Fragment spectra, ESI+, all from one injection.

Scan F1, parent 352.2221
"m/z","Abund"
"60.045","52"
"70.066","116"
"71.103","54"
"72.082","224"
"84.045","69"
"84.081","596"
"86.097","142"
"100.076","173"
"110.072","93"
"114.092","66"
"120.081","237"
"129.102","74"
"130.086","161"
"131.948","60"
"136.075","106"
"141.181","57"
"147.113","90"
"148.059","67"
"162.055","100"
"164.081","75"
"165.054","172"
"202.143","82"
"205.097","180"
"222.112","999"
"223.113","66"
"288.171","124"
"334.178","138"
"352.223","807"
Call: Ion C18H30N3O4+, likely [M+H]+ of C18H29N3O4; structure open. (p = 0.93). It comes off at 0.7 min.
Chance of each structure for C18H29N3O4 [M+H]+: CC(=O)NCCCCNCCCNC(=O)CCc1ccc(O)c(O)c1 (in silico) (0.15); CC(=O)NCCCNCCCCNC(=O)CCc1ccc(O)c(O)c1 (in silico) (0.06); not listed (0.79)
Peak formulas, by exact mass: 60.045 C2H6NO+; 70.066 C4H8N+; 72.082 C4H10N+; 84.045 C4H6NO+; 84.081 C5H10N+; 86.097 C5H12N+; 100.076 C5H10NO+; 110.072 C5H8N3+; 114.092 C6H12NO+; 120.081 C8H10N+; 129.102 C6H13N2O+; 130.086 C6H12NO2+; 136.075 C8H10NO+; 147.113 C6H15N2O2+; 162.055 C9H8NO2+; 164.081 C8H10N3O+; 165.054 C9H9O3+; 202.143 C10H20NO3+; 205.097 C11H13N2O2+; 222.112 C12H16NO3+; 288.171 C16H22N3O2+ (loss of C2H8O2); 352.223 C18H30N3O4+ precursor

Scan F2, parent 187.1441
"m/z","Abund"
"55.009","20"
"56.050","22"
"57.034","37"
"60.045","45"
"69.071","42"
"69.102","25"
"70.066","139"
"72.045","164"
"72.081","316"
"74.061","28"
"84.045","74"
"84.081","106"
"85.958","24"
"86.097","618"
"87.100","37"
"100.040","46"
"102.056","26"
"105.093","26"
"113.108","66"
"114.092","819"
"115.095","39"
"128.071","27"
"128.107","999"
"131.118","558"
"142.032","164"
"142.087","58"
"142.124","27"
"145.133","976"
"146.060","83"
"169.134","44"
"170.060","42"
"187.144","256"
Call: Ion formula C9H19N2O2+; adduct and structure open. May be an in-source fragment. (p = 1.00). It comes off at 0.7 min.
Peak formulas, by exact mass: 60.045 C2H6NO+; 69.071 C5H9+; 70.066 C4H8N+; 72.045 C3H6NO+; 72.081 C4H10N+; 84.045 C4H6NO+; 84.081 C5H10N+; 86.097 C5H12N+; 100.040 C4H6NO2+ (loss of C5H13N); 113.108 C6H13N2+ (loss of C3H6O2); 114.092 C6H12NO+ (loss of C3H7NO); 128.107 C7H14NO+ (loss of C2H5NO); 131.118 C6H15N2O+ (loss of C3H4O); 142.087 C7H12NO2+ (loss of C2H7N); 145.133 C7H17N2O+ (loss of C2H2O); 169.134 C9H17N2O+ (loss of H2O); 187.144 C9H19N2O2+ precursor

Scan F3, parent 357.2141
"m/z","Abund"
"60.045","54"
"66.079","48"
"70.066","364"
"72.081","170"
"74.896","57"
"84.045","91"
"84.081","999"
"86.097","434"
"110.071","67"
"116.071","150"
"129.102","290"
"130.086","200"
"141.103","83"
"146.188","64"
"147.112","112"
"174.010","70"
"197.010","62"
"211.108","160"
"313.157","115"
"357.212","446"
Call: Ion C16H29N4O5+, likely [M+H]+ of C16H28N4O5; structure open. (p = 0.93). It comes off at 0.7 min.
Chance of each structure for C16H28N4O5 [M+H]+: PyroGlu-Val-Lys, CC(C)C(NC(=O)C1CCC(=O)N1)C(=O)NC(CCCCN)C(=O)O (0.22); not listed (0.78)
Peak formulas, by exact mass: 60.045 C2H6NO+; 70.066 C4H8N+; 72.081 C4H10N+; 84.045 C4H6NO+; 84.081 C5H10N+; 86.097 C5H12N+; 110.071 C5H8N3+; 116.071 C5H10NO2+; 129.102 C6H13N2O+; 130.086 C6H12NO2+; 141.103 C7H13N2O+; 211.108 C10H15N2O3+; 357.212 C16H29N4O5+ precursor

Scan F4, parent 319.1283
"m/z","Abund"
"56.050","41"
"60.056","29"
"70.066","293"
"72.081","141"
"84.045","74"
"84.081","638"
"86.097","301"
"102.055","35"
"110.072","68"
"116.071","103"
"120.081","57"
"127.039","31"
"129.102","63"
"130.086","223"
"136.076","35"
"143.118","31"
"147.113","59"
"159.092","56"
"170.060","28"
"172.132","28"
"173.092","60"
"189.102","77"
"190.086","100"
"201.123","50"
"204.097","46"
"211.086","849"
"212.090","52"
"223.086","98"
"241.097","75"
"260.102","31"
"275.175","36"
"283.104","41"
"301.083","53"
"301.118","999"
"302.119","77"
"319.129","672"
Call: Ion C16H19N2O5+, likely [M+H]+ of C16H18N2O5; structure open. (p = 0.78). It comes off at 0.6 min.
Chance of each structure for C16H18N2O5 [M+H]+: 1-(9H-pyrido[3,4-b]indol-1-yl)pentane-1,2,3,4,5-pentol, OCC(O)C(O)C(O)C(O)c1nccc2c1[nH]c1ccccc12 (in silico) (0.11); OCc1cc2c([nH]c3ccccc32)c(C(O)C(O)C(O)CO)n1 (0.06); 1-(1H-perimidin-2-yl)pentane-1,2,3,4,5-pentol, OCC(O)C(O)C(O)C(O)C1=Nc2cccc3cccc(c23)N1 (0.04); not listed (0.79)
Peak formulas, by exact mass: 56.050 C3H6N+; 70.066 C4H8N+; 72.081 C4H10N+; 84.045 C4H6NO+; 84.081 C5H10N+; 86.097 C5H12N+; 116.071 C5H10NO2+; 120.081 C8H10N+; 129.102 C6H13N2O+; 130.086 C6H12NO2+; 159.092 C10H11N2+; 173.092 C7H13N2O3+; 189.102 C11H13N2O+; 190.086 C11H12NO2+; 211.086 C13H11N2O+; 223.086 C14H11N2O+ (loss of C2H8O4); 241.097 C14H13N2O2+ (loss of C2H6O3); 301.118 C16H17N2O4+ (loss of H2O); 319.129 C16H19N2O5+ precursor

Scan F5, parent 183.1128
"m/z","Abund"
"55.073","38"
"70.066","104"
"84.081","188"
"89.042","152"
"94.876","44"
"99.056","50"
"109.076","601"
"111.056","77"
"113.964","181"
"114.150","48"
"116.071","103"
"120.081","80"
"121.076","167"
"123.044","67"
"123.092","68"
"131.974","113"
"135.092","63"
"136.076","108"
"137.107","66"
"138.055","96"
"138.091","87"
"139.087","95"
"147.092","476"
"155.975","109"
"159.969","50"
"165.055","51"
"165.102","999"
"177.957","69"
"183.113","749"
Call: Ion formula C9H15N2O2+; adduct and structure open. (p = 0.97). It comes off at 0.8 min.
Peak formulas, by exact mass: 70.066 C4H8N+; 84.081 C5H10N+ (loss of C4H5NO2); 99.056 C4H7N2O+ (loss of C5H8O); 109.076 C6H9N2+ (loss of C3H6O2); 111.056 C5H7N2O+ (loss of C4H8O); 116.071 C5H10NO2+ (loss of C4H5N); 120.081 C8H10N+ (loss of CH5NO2); 121.076 C7H9N2+ (loss of C2H6O2); 123.044 C7H7O2+ (loss of C2H8N2); 123.092 C7H11N2+ (loss of C2H4O2); 135.092 C8H11N2+ (loss of CH4O2); 136.076 C8H10NO+ (loss of CH5NO); 137.107 C8H13N2+ (loss of CH2O2); 138.055 C7H8NO2+ (loss of C2H7N); 138.091 C8H12NO+ (loss of CH3NO); 139.087 C7H11N2O+ (loss of C2H4O); 147.092 C9H11N2+ (loss of 2 H2O); 165.102 C9H13N2O+ (loss of H2O); 183.113 C9H15N2O2+ precursor

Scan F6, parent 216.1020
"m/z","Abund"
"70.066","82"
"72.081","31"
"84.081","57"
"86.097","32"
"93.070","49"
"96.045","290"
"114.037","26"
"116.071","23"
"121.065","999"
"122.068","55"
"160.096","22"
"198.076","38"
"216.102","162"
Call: Ion formula C13H14NO2+; adduct and structure open. (p = 1.00). It comes off at 0.7 min.
Peak formulas, by exact mass: 70.066 C4H8N+; 84.081 C5H10N+; 93.070 C7H9+; 96.045 C5H6NO+; 121.065 C8H9O+ (loss of C5H5NO); 216.102 C13H14NO2+ precursor

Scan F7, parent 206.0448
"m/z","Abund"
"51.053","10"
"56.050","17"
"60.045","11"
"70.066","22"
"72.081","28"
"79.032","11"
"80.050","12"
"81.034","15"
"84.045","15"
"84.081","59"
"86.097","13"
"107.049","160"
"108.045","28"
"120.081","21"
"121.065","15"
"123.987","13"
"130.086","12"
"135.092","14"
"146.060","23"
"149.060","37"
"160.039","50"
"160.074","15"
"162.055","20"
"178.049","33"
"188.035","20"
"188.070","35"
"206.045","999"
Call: Ion C10H8NO4+, likely [M+H]+ of C10H7NO4; structure open. (p = 0.90). It comes off at 0.6 min.
Chance of each structure for C10H7NO4 [M+H]+: xanthurenic acid, O=C(O)c1cc(O)c2cccc(O)c2n1 (0.06); 6-hydroxykynurenic acid, O=C(O)c1cc(=O)c2cc(O)ccc2[nH]1 (0.04); not listed (0.90)
Peak formulas, by exact mass: 81.034 C5H5O+; 107.049 C7H7O+ (loss of C3HNO3); 108.045 C6H6NO+ (loss of C4H2O3); 160.039 C9H6NO2+ (loss of CH2O2); 162.055 C9H8NO2+ (loss of CO2); 178.049 C9H8NO3+ (loss of CO); 188.035 C10H6NO3+ (loss of H2O); 206.045 C10H8NO4+ precursor

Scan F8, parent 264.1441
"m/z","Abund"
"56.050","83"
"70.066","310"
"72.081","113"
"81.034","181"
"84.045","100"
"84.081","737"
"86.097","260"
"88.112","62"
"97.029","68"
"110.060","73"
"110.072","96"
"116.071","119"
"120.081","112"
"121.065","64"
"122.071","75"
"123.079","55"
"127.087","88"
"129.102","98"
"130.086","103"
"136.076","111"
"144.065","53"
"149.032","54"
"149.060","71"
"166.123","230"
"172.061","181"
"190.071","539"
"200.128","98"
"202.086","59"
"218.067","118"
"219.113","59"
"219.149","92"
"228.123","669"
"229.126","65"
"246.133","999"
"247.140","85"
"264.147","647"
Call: Not annotated. It comes off at 0.5 min.

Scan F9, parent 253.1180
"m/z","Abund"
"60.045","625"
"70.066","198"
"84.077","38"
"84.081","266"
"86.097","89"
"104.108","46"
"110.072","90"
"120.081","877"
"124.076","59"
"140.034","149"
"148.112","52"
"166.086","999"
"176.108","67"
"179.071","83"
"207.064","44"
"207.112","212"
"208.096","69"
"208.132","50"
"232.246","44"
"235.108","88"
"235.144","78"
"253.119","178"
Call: Level 3: C12H16N2O4 | [M+H]+ | Ser-phe or isomer | NC(CO)C(=O)NC(Cc1ccccc1)C(=O)O. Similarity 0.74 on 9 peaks. It comes off at 0.7 min.
Peak formulas, by exact mass: 60.045 C2H6NO+; 70.066 C4H8N+; 84.081 C5H10N+; 86.097 C5H12N+; 120.081 C8H10N+; 166.086 C9H12NO2+ (loss of C3H5NO2); 235.108 C12H15N2O3+ (loss of H2O); 253.119 C12H17N2O4+ precursor

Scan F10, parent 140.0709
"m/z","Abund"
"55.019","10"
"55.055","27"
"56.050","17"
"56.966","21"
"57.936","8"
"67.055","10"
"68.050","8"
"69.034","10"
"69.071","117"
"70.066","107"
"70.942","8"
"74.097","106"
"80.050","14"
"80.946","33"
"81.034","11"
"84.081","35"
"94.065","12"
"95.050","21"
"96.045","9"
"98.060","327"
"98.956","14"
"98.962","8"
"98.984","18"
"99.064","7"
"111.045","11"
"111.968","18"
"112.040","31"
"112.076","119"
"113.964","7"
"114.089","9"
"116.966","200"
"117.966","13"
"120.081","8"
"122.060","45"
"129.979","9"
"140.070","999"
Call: Ion formula C7H10NO2+; adduct and structure open. (p = 0.92). It comes off at 0.6 min.
Peak formulas, by exact mass: 55.055 C4H7+ (loss of C3H3NO2); 56.050 C3H6N+ (loss of C4H4O2); 69.071 C5H9+ (loss of C2HNO2); 70.066 C4H8N+ (loss of C3H2O2); 80.050 C5H6N+ (loss of C2H4O2); 84.081 C5H10N+ (loss of C2O2); 95.050 C6H7O+ (loss of CH3NO); 98.060 C5H8NO+ (loss of C2H2O); 112.040 C5H6NO2+ (loss of C2H4); 112.076 C6H10NO+ (loss of CO); 122.060 C7H8NO+ (loss of H2O); 140.070 C7H10NO2+ precursor

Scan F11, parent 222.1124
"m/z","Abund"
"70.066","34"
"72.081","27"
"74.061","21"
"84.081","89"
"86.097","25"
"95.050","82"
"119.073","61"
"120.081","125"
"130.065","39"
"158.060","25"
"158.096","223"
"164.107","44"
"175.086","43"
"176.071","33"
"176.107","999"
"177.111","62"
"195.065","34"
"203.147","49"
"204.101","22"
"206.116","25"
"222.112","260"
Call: Ion formula C12H16NO3+; adduct and structure open. Likely class: Carboxylic acids and derivatives. (p = 1.00). It comes off at 0.6 min.
Peak formulas, by exact mass: 84.081 C5H10N+; 95.050 C6H7O+; 120.081 C8H10N+; 158.096 C11H12N+ (loss of CH2O2 + H2O); 164.107 C10H14NO+ (loss of C2H2O2); 176.107 C11H14NO+ (loss of CH2O2); 222.112 C12H16NO3+ precursor

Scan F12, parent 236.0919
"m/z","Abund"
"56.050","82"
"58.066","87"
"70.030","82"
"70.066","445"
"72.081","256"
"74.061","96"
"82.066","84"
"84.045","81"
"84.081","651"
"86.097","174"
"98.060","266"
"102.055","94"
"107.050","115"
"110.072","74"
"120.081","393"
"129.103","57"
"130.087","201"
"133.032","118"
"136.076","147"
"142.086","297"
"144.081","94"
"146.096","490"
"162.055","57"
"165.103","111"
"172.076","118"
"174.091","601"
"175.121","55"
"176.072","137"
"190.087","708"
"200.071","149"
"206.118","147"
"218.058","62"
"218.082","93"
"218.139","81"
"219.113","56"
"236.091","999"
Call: Ion formula C12H14NO4+; adduct and structure open. (p = 0.96). It comes off at 0.5 min.
Peak formulas, by exact mass: 56.050 C3H6N+; 58.066 C3H8N+; 70.030 C3H4NO+; 70.066 C4H8N+; 72.081 C4H10N+; 74.061 C3H8NO+; 82.066 C5H8N+; 84.045 C4H6NO+; 84.081 C5H10N+; 98.060 C5H8NO+; 102.055 C4H8NO2+; 107.050 C7H7O+; 120.081 C8H10N+; 136.076 C8H10NO+; 144.081 C10H10N+ (loss of C2H4O4); 146.096 C10H12N+ (loss of C2H2O4); 162.055 C9H8NO2+ (loss of C3H6O2); 172.076 C11H10NO+ (loss of CH2O2 + H2O); 174.091 C11H12NO+ (loss of CH2O3); 176.072 C10H10NO2+ (loss of C2H4O2); 190.087 C11H12NO2+ (loss of CH2O2); 200.071 C12H10NO2+ (loss of 2 H2O); 218.082 C12H12NO3+ (loss of H2O); 236.091 C12H14NO4+ precursor

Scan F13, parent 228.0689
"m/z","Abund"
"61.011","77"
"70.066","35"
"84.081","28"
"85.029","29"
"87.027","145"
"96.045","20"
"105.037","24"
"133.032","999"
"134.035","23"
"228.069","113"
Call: Best ion formula, uncertain: C10H14NO3S+. (p = 0.70). It comes off at 0.6 min.
Chance of each structure for C10H14NO3S [M]+: CSCCC(C(=O)O)[n+]1cccc(O)c1 (in silico) (0.17); not listed (0.83)
Peak formulas, by exact mass: 61.011 C2H5S+; 87.027 C4H7S+; 133.032 C5H9O2S+ (loss of C5H5NO); 228.069 C10H14NO3S+ precursor

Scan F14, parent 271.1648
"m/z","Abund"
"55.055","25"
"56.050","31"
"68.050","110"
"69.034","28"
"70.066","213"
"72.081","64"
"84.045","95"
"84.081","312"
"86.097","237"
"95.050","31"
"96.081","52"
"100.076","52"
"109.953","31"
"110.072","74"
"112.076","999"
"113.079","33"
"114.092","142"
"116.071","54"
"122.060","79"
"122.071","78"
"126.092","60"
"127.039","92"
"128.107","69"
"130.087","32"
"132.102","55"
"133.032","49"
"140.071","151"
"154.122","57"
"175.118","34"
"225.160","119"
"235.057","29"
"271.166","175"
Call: Ion C13H23N2O4+, likely [M+H]+ of C13H22N2O4; structure open. (p = 0.95). It comes off at 0.6 min.
Peak formulas, by exact mass: 68.050 C4H6N+; 70.066 C4H8N+; 72.081 C4H10N+; 84.045 C4H6NO+; 84.081 C5H10N+; 86.097 C5H12N+; 96.081 C6H10N+; 100.076 C5H10NO+; 112.076 C6H10NO+; 114.092 C6H12NO+; 116.071 C5H10NO2+; 122.060 C7H8NO+; 126.092 C7H12NO+; 127.039 C6H7O3+; 128.107 C7H14NO+; 132.102 C6H14NO2+; 140.071 C7H10NO2+; 154.122 C9H16NO+; 225.160 C12H21N2O2+ (loss of CH2O2); 271.166 C13H23N2O4+ precursor

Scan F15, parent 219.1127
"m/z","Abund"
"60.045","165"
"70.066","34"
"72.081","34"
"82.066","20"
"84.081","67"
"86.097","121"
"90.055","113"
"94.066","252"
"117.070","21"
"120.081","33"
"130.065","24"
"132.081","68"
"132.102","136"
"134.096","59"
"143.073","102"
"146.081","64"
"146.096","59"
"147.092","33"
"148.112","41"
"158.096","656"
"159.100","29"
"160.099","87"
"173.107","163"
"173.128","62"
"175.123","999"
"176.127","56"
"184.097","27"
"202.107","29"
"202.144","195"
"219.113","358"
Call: Ion C12H15N2O2+, likely [M+H]+ of C12H14N2O2; structure open. (p = 0.76). It comes off at 0.6 min.
Peak formulas, by exact mass: 60.045 C2H6NO+; 84.081 C5H10N+; 90.055 C3H8NO2+; 94.066 C6H8N+; 132.081 C9H10N+ (loss of C3H5NO2); 134.096 C9H12N+ (loss of C3H3NO2); 143.073 C10H9N+•; 148.112 C10H14N+ (loss of C2HNO2); 158.096 C11H12N+ (loss of CH3NO2); 173.107 C11H13N2+ (loss of CH2O2); 175.123 C11H15N2+ (loss of CO2); 219.113 C12H15N2O2+ precursor

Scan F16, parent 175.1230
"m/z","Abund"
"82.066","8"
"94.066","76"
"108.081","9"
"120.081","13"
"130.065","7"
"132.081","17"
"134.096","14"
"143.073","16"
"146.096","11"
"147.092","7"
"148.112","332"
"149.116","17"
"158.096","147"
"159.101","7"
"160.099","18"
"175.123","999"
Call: Ion formula C11H15N2+; adduct and structure open. (p = 0.97). It comes off at 0.7 min.
Peak formulas, by exact mass: 94.066 C6H8N+ (loss of C5H7N); 120.081 C8H10N+ (loss of C3H5N); 132.081 C9H10N+ (loss of C2H5N); 134.096 C9H12N+ (loss of C2H3N); 148.112 C10H14N+ (loss of HCN); 158.096 C11H12N+ (loss of NH3); 175.123 C11H15N2+ precursor

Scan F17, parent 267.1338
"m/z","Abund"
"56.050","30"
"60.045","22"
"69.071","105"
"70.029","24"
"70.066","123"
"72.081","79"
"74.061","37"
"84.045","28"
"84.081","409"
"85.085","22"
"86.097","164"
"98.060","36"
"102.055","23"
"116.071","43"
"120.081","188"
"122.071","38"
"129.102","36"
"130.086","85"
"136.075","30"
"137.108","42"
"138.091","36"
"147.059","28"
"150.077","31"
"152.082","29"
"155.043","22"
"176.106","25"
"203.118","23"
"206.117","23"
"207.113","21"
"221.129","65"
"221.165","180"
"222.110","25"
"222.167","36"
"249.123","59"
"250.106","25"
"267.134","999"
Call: Ion formula C13H19N2O4+; adduct and structure open. (p = 0.99). It comes off at 0.5 min.
Peak formulas, by exact mass: 56.050 C3H6N+; 60.045 C2H6NO+; 69.071 C5H9+; 70.029 C3H4NO+; 70.066 C4H8N+; 72.081 C4H10N+; 74.061 C3H8NO+; 84.045 C4H6NO+; 84.081 C5H10N+; 86.097 C5H12N+; 98.060 C5H8NO+; 102.055 C4H8NO2+; 116.071 C5H10NO2+; 120.081 C8H10N+; 129.102 C6H13N2O+; 130.086 C6H12NO2+; 136.075 C8H10NO+; 137.108 C8H13N2+; 138.091 C8H12NO+; 150.077 C5H12NO4+; 203.118 C12H15N2O+ (loss of CH2O2 + H2O); 207.113 C11H15N2O2+ (loss of C2H4O2); 221.129 C12H17N2O2+ (loss of CH2O2); 249.123 C13H17N2O3+ (loss of H2O); 267.134 C13H19N2O4+ precursor

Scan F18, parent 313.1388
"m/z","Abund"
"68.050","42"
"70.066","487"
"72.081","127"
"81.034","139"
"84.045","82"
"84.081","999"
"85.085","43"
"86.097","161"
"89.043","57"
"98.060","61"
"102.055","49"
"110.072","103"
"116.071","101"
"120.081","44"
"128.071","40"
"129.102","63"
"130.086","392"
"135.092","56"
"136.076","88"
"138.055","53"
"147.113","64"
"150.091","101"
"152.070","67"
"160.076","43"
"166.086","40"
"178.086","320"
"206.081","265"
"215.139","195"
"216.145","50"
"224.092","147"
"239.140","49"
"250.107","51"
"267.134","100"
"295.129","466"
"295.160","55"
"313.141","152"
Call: Best ion formula, uncertain: C14H21N2O6+. (p = 0.89). It comes off at 0.6 min.
Peak formulas, by exact mass: 68.050 C4H6N+; 70.066 C4H8N+; 72.081 C4H10N+; 81.034 C5H5O+; 84.045 C4H6NO+; 84.081 C5H10N+; 86.097 C5H12N+; 98.060 C5H8NO+; 102.055 C4H8NO2+; 116.071 C5H10NO2+; 120.081 C8H10N+; 129.102 C6H13N2O+; 130.086 C6H12NO2+; 135.092 C8H11N2+; 136.076 C8H10NO+; 138.055 C7H8NO2+; 147.113 C6H15N2O2+; 150.091 C9H12NO+; 152.070 C8H10NO2+; 160.076 C10H10NO+; 178.086 C10H12NO2+; 206.081 C11H12NO3+; 215.139 C10H19N2O3+ (loss of C4H2O3); 224.092 C11H14NO4+ (loss of C3H7NO2); 239.140 C12H19N2O3+ (loss of C2H2O3); 250.107 C13H16NO4+ (loss of CH5NO2); 267.134 C13H19N2O4+ (loss of CH2O2); 295.129 C14H19N2O5+ (loss of H2O); 313.141 C14H21N2O6+ precursor

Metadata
Sample origin: Rattus norvegicus
MS platform: Q Exactive
Preparation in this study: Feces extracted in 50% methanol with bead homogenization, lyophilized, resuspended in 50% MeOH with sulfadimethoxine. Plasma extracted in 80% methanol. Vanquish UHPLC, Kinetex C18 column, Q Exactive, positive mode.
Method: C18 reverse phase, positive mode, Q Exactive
Extract: methanol-water methanol-water (1:1)
Latitude and longitude as deposited: 42.06 N, 87.67 W
Material: feces
Treatment: prebiotic diet (GOS and polydextrose)
Strain: Sprague Dawley
Time: time point 1
Dataset: ONR Primary - Stool and Plasma
Keywords: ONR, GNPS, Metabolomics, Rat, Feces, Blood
